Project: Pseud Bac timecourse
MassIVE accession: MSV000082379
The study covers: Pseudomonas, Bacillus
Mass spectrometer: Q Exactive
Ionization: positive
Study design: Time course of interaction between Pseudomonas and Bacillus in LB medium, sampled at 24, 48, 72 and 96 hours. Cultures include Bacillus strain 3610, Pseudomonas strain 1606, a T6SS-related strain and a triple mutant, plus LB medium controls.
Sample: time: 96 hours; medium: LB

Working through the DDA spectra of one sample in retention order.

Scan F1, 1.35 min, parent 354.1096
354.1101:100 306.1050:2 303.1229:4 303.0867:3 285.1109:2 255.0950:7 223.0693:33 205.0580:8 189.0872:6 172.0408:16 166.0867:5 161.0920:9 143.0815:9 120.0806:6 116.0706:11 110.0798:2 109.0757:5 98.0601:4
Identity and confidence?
Ion C13H21N3NaO5S+, likely [M+Na]+ of C13H21N3O5S; structure open.
Peak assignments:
- 98.0601 C5H8NO+
- 109.0757 C6H9N2+
- 116.0706 C5H10NO2+
- 120.0806 C8H10N+
- 143.0815 C6H11N2O2+
- 161.0920 C6H13N2O3+
- 166.0867 C9H12NO2+
- 172.0408 C5H11NNaO2S+
- 189.0872 C7H13N2O4+
- 205.0580 C8H10N2NaO3+
- 223.0693 C8H12N2NaO4+
- 255.0950 C9H16N2NaO5+ loss of C4H5NS
- 306.1050 C12H17N3NaO5+ loss of CH4S
- 354.1101 precursor
Candidates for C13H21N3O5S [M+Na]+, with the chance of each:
- 0.19 CSCCC(NC(=O)C(C)NC(=O)C1CCC(=O)N1)C(=O)O (in silico)
- 0.81 none of these

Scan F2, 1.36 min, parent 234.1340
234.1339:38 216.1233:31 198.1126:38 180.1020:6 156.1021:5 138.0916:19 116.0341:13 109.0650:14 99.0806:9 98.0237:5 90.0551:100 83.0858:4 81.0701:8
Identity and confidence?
Ion C10H20NO5+, likely [M+H]+ of C10H19NO5; structure open.
Peak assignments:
- 81.0701 C6H9+
- 83.0858 C6H11+
- 90.0551 C3H8NO2+
- 98.0237 C4H4NO2+
- 99.0806 C6H11O+
- 109.0650 C7H9O+
- 116.0341 C4H6NO3+
- 138.0916 C8H12NO+ loss of C2H8O4
- 156.1021 C8H14NO2+ loss of C2H6O3
- 180.1020 C10H14NO2+ loss of 3 H2O
- 198.1126 C10H16NO3+ loss of 2 H2O
- 216.1233 C10H18NO4+ loss of H2O
- 234.1339 precursor
Candidates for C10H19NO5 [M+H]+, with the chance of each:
- 0.20 CC(O)C(C)(C)C(O)C(=O)NCCC(=O)O
- 0.10 CCC(C)(CO)C(O)C(=O)NCCC(=O)O (in silico)
- 0.03 CC(C)(CCO)C(O)C(=O)NCCC(=O)O
- 0.67 none of these

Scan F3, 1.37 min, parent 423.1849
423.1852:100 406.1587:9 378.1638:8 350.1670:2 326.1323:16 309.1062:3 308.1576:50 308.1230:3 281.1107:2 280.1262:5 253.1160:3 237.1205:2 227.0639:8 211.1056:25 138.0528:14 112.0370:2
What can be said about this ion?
Ion C17H28N4NaO7+, likely [M+Na]+ of C17H28N4O7; structure open.
Peak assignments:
- 112.0370 C3H7NNaO2+
- 138.0528 C5H9NNaO2+
- 211.1056 C8H16N2NaO3+
- 227.0639 C7H12N2NaO5+
- 253.1160 C10H18N2NaO4+
- 280.1262 C11H19N3NaO4+
- 308.1576 C13H23N3NaO4+
- 309.1062 C12H18N2NaO6+
- 326.1323 C12H21N3NaO6+ loss of C5H7NO
- 378.1638 C16H25N3NaO6+ loss of CH3NO
- 406.1587 C17H25N3NaO7+ loss of NH3
- 423.1852 precursor
Candidates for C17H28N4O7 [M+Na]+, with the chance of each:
- 0.16 CC(NC(=O)CC(N)C(=O)O)C(=O)NC(C(=O)N1CCCC1C(=O)O)C(C)C (in silico)
- 0.05 CC(NC(=O)C(N)CC(=O)O)C(=O)NC(C(=O)N1CCCC1C(=O)O)C(C)C (in silico)
- 0.79 none of these

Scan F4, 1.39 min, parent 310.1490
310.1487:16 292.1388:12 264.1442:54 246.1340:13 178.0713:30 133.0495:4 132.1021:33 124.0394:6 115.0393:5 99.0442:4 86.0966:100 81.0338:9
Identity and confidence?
Ion C12H24NO8+, likely [M+H]+ of C12H23NO8; structure open. Likely class: Carboxylic acids and derivatives.
Peak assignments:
- 81.0338 C5H5O+
- 86.0966 C5H12N+
- 99.0442 C5H7O2+
- 115.0393 C5H7O3+
- 124.0394 C6H6NO2+
- 132.1021 C6H14NO2+
- 133.0495 C5H9O4+
- 178.0713 C6H12NO5+
- 246.1340 C11H20NO5+ loss of CH2O2 + H2O
- 264.1442 C11H22NO6+ loss of CH2O2
- 292.1388 C12H22NO7+ loss of H2O
- 310.1487 precursor
Candidates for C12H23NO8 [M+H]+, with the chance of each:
- 0.16 CCC(C)C(NC(=O)C(O)C(O)C(O)C(O)CO)C(=O)O (in silico)
- 0.12 CC(C)CC(NC(=O)C(O)C(O)C(O)C(O)CO)C(=O)O
- 0.72 none of these

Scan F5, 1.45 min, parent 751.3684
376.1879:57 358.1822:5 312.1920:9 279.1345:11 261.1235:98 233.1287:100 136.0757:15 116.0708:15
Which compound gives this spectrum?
Ion formula C38H51N6O10+; adduct and structure open.
Peak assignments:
- 116.0708 C5H10NO2+
- 136.0757 C8H10NO+
- 233.1287 C13H17N2O2+
- 261.1235 C14H17N2O3+
- 312.1920 C15H26N3O4+
- 376.1879 C19H26N3O5+

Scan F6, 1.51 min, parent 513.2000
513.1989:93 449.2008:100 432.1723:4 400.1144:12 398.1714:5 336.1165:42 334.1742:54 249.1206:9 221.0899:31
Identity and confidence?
Ion C20H34N4NaO8S+, likely [M+Na]+ of C20H34N4O8S; structure open. Likely class: Polypeptides.
Peak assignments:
- 221.0899 C9H14N2NaO3+
- 334.1742 C15H25N3NaO4+
- 336.1165 C13H19N3NaO6+
- 398.1714 C16H29N3NaO5S+
- 400.1144 C14H23N3NaO7S+
- 449.2008 C19H30N4NaO7+ loss of CH4OS
- 513.1989 precursor

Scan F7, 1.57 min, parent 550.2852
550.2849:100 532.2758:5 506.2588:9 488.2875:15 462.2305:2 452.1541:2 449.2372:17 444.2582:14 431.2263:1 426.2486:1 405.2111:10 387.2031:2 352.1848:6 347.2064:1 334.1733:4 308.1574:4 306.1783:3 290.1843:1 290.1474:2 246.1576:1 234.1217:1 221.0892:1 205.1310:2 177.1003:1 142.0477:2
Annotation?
Ion C24H41N5NaO8+, likely [M+Na]+ of C24H41N5O8; structure open. Likely class: Polypeptides.
Peak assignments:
- 142.0477 C4H9NNaO3+
- 177.1003 C8H14N2NaO+
- 205.1310 C10H18N2NaO+
- 234.1217 C10H17N3NaO2+
- 246.1576 C12H21N3NaO+
- 290.1843 C14H25N3NaO2+
- 352.1848 C15H27N3NaO5+
- 405.2111 C18H30N4NaO5+
- 431.2263 C20H32N4NaO5+
- 449.2372 C20H34N4NaO6+
- 462.2305 C20H33N5NaO6+ loss of C4H8O2
- 532.2758 C24H39N5NaO7+ loss of H2O
- 550.2849 precursor

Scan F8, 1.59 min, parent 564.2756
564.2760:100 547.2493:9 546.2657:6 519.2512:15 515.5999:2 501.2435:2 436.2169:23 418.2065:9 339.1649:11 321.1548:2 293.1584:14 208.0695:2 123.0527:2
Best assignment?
Ion C23H39N7NaO8+, likely [M+Na]+ of C23H39N7O8; structure open. Likely class: Polypeptides.
Peak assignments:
- 123.0527 C4H8N2NaO+
- 208.0695 C7H11N3NaO3+
- 501.2435 C22H34N6NaO6+ loss of CH5NO2
- 546.2657 C23H37N7NaO7+ loss of H2O
- 547.2493 C23H36N6NaO8+ loss of NH3
- 564.2760 precursor

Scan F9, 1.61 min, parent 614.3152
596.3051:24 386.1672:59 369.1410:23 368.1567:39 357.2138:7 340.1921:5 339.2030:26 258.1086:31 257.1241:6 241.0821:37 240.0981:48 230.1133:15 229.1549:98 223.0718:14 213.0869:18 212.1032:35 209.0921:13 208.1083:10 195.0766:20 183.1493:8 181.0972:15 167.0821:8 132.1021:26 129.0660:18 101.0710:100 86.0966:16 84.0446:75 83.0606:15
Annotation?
Ion C26H44N7O10+, likely [M+H]+ of C26H43N7O10; structure open. Likely class: Polypeptides.
Peak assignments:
- 83.0606 C4H7N2+
- 84.0446 C4H6NO+
- 86.0966 C5H12N+
- 101.0710 C4H9N2O+
- 129.0660 C5H9N2O2+
- 132.1021 C6H14NO2+
- 167.0821 C8H11N2O2+
- 181.0972 C9H13N2O2+
- 183.1493 C10H19N2O+
- 195.0766 C9H11N2O3+
- 208.1083 C10H14N3O2+
- 209.0921 C10H13N2O3+
- 212.1032 C9H14N3O3+
- 213.0869 C9H13N2O4+
- 229.1549 C11H21N2O3+
- 230.1133 C9H16N3O4+
- 240.0981 C10H14N3O4+
- 241.0821 C10H13N2O5+
- 258.1086 C10H16N3O5+
- 340.1921 C21H26NO3+
- 369.1410 C15H21N4O7+
- 386.1672 C15H24N5O7+
- 596.3051 C26H42N7O9+ loss of H2O

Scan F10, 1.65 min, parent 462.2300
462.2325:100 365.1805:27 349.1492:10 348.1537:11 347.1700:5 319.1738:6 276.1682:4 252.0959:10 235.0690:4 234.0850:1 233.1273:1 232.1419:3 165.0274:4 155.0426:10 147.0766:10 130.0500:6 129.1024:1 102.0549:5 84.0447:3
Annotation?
Ion C20H33N5NaO6+, likely [M+Na]+ of C20H33N5O6; structure open.
Peak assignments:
- 84.0447 C4H6NO+
- 102.0549 C4H8NO2+
- 129.1024 C6H13N2O+
- 130.0500 C5H8NO3+
- 147.0766 C5H11N2O3+
- 155.0426 C4H8N2NaO3+
- 165.0274 C5H6N2NaO3+
- 232.1419 C11H19N3NaO+
- 234.0850 C9H13N3NaO3+
- 235.0690 C9H12N2NaO4+
- 252.0959 C9H15N3NaO4+
- 319.1738 C14H24N4NaO3+
- 348.1537 C15H23N3NaO5+
- 462.2325 precursor

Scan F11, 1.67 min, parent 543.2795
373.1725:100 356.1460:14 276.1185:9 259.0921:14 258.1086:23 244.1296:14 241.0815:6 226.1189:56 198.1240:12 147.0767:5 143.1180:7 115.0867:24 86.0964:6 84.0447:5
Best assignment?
Ion C23H39N6O9+, likely [M+H]+ of C23H38N6O9; structure open.
Peak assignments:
- 84.0447 C4H6NO+
- 86.0964 C5H12N+
- 115.0867 C5H11N2O+
- 143.1180 C7H15N2O+
- 147.0767 C5H11N2O3+
- 198.1240 C9H16N3O2+
- 226.1189 C10H16N3O3+
- 241.0815 C10H13N2O5+
- 244.1296 C10H18N3O4+
- 258.1086 C10H16N3O5+
- 259.0921 C10H15N2O6+
- 276.1185 C10H18N3O6+
- 356.1460 C15H22N3O7+
- 373.1725 C15H25N4O7+
Candidates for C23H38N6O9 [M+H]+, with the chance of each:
- 0.12 CCC(C)C(NC(=O)CN)C(=O)N1CCCC1C(=O)NC(CCC(N)=O)C(=O)NC(CCC(=O)O)C(=O)O (in silico)
- 0.09 CC(C)CC(NC(=O)CN)C(=O)N1CCCC1C(=O)NC(CCC(N)=O)C(=O)NC(CCC(=O)O)C(=O)O (in silico)
- 0.79 none of these

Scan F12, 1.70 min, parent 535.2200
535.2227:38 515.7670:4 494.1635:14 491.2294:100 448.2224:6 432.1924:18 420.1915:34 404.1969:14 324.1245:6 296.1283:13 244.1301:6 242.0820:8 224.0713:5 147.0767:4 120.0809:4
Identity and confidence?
Unassigned.

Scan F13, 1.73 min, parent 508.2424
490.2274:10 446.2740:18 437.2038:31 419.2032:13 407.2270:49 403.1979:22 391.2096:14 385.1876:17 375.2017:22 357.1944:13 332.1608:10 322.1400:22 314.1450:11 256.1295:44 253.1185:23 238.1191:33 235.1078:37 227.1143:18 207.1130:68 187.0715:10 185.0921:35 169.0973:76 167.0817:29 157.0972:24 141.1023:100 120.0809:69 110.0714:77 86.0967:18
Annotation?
Ion C23H34N5O8+, likely [M+H]+ of C23H33N5O8; structure open. Likely class: Polypeptides.
Peak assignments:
- 86.0967 C5H12N+
- 110.0714 C5H8N3+
- 120.0809 C8H10N+
- 141.1023 C7H13N2O+
- 157.0972 C7H13N2O2+
- 167.0817 C8H11N2O2+
- 169.0973 C8H13N2O2+
- 185.0921 C8H13N2O3+
- 187.0715 C7H11N2O4+
- 207.1130 C11H15N2O2+
- 227.1143 C9H15N4O3+
- 235.1078 C12H15N2O3+
- 238.1191 C11H16N3O3+
- 253.1185 C12H17N2O4+
- 256.1295 C11H18N3O4+
- 314.1450 C12H20N5O5+
- 322.1400 C15H20N3O5+
- 332.1608 C17H22N3O4+
- 391.2096 C17H31N2O8+
- 403.1979 C20H27N4O5+
- 419.2032 C16H29N5O8+•
- 437.2038 C20H29N4O7+ loss of C3H5NO
Candidates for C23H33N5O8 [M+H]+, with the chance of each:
- 0.20 CC(N)C(=O)N1CCCC1C(=O)NC(CO)C(=O)NC(Cc1ccccc1)C(=O)NC(CO)C(=O)O (in silico)
- 0.80 none of these

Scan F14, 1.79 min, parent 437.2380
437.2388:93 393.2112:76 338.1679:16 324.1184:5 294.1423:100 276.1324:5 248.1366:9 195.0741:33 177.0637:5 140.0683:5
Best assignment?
Ion C19H34N4NaO6+, likely [M+Na]+ of C19H34N4O6; structure open. Likely class: Polypeptides.
Peak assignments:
- 140.0683 C5H11NNaO2+
- 177.0637 C7H10N2NaO2+
- 195.0741 C7H12N2NaO3+
- 248.1366 C11H19N3NaO2+
- 276.1324 C12H19N3NaO3+
- 294.1423 C12H21N3NaO4+
- 324.1184 C12H19N3NaO6+
- 338.1679 C14H25N3NaO5+ loss of C5H9NO
- 393.2112 C17H30N4NaO5+ loss of C2H4O
- 437.2388 precursor
Candidates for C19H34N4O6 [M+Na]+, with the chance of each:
- 0.12 CC(C)C(NC(=O)C(NC(=O)C1CCCN1C(=O)C(N)C(C)O)C(C)C)C(=O)O (in silico)
- 0.04 CC(C)C(N)C(=O)N1CCCC1C(=O)NC(C(=O)NC(C(=O)O)C(C)C)C(C)O (in silico)
- 0.84 none of these

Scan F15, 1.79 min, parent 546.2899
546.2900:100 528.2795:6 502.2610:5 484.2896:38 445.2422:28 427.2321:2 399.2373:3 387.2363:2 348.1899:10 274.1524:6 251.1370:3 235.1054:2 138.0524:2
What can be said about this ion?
Ion C25H41N5NaO7+, likely [M+Na]+ of C25H41N5O7; structure open. Likely class: Polypeptides.
Peak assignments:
- 138.0524 C5H9NNaO2+
- 235.1054 C10H16N2NaO3+
- 251.1370 C11H20N2NaO3+
- 348.1899 C16H27N3NaO4+
- 427.2321 C21H32N4NaO4+
- 445.2422 C21H34N4NaO5+
- 484.2896 C24H39N5NaO4+ loss of CH2O3
- 528.2795 C25H39N5NaO6+ loss of H2O
- 546.2900 precursor

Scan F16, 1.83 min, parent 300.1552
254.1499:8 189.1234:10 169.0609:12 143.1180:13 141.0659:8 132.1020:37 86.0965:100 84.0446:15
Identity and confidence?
Ion formula C13H22N3O5+; adduct and structure open. Likely class: Carboxylic acids and derivatives.
Peak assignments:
- 84.0446 C4H6NO+
- 86.0965 C5H12N+
- 132.1020 C6H14NO2+
- 141.0659 C6H9N2O2+
- 143.1180 C7H15N2O+
- 169.0609 C7H9N2O3+
- 189.1234 C8H17N2O3+
- 254.1499 C12H20N3O3+ loss of CH2O2

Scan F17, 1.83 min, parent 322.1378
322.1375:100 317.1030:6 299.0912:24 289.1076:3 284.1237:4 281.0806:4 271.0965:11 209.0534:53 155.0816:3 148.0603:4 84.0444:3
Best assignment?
Ion C13H21N3NaO5+, likely [M+Na]+ of C13H21N3O5; structure open.
Peak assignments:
- 84.0444 C4H6NO+
- 148.0603 C5H10NO4+
- 155.0816 C7H11N2O2+
- 209.0534 C7H10N2NaO4+
- 284.1237 C12H18N3O5+ loss of CH3Na
- 322.1375 precursor

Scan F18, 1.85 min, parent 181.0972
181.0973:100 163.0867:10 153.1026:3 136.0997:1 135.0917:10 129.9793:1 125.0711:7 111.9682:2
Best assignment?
Ion formula C9H13N2O2+; adduct and structure open. May be an in-source fragment.
Peak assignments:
- 125.0711 C6H9N2O+ loss of C3H4O
- 135.0917 C8H11N2+ loss of CH2O2
- 153.1026 C8H13N2O+ loss of CO
- 163.0867 C9H11N2O+ loss of H2O
- 181.0973 precursor

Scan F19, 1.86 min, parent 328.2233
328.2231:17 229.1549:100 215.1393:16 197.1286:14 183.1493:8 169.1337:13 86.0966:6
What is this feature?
Ion C16H30N3O4+, likely [M+H]+ of C16H29N3O4; structure open. Likely class: Carboxylic acids and derivatives.
Peak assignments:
- 86.0966 C5H12N+
- 169.1337 C9H17N2O+
- 183.1493 C10H19N2O+
- 197.1286 C10H17N2O2+
- 215.1393 C10H19N2O3+
- 229.1549 C11H21N2O3+ loss of C5H9NO
- 328.2231 precursor
Candidates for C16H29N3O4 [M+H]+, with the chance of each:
- 0.50 Diprotin B, CC(C)CC(NC(=O)C1CCCN1C(=O)C(N)C(C)C)C(=O)O
- 0.31 CCC(C)C(NC(=O)C1CCCN1C(=O)C(N)C(C)C)C(=O)O
- 0.19 none of these

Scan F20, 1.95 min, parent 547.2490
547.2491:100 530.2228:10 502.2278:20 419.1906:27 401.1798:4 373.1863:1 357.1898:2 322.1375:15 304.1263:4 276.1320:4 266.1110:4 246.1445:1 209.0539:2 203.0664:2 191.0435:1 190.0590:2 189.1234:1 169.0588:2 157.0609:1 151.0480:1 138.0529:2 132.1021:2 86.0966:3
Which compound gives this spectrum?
Ion C23H36N6NaO8+, likely [M+Na]+ of C23H36N6O8; structure open. Likely class: Polypeptides.
Peak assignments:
- 86.0966 C5H12N+
- 132.1021 C6H14NO2+
- 138.0529 C5H9NNaO2+
- 151.0480 C5H8N2NaO2+
- 157.0609 C6H9N2O3+
- 169.0588 C5H10N2NaO3+
- 189.1234 C8H17N2O3+
- 190.0590 C7H9N3NaO2+
- 191.0435 C7H8N2NaO3+
- 203.0664 C7H11N2O5+
- 246.1445 C10H20N3O4+
- 276.1320 C12H19N3NaO3+
- 502.2278 C22H33N5NaO7+ loss of CH3NO
- 530.2228 C23H33N5NaO8+ loss of NH3
- 547.2491 precursor
Candidates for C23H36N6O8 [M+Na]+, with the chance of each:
- 0.08 CCC(C)C(NC(=O)CNC(=O)C1CCC(=O)N1)C(=O)N1CCCC1C(=O)NC(CCC(N)=O)C(=O)O (in silico)
- 0.03 CC(C)CC(NC(=O)CNC(=O)C1CCC(=O)N1)C(=O)N1CCCC1C(=O)NC(CCC(N)=O)C(=O)O (in silico)
- 0.89 none of these
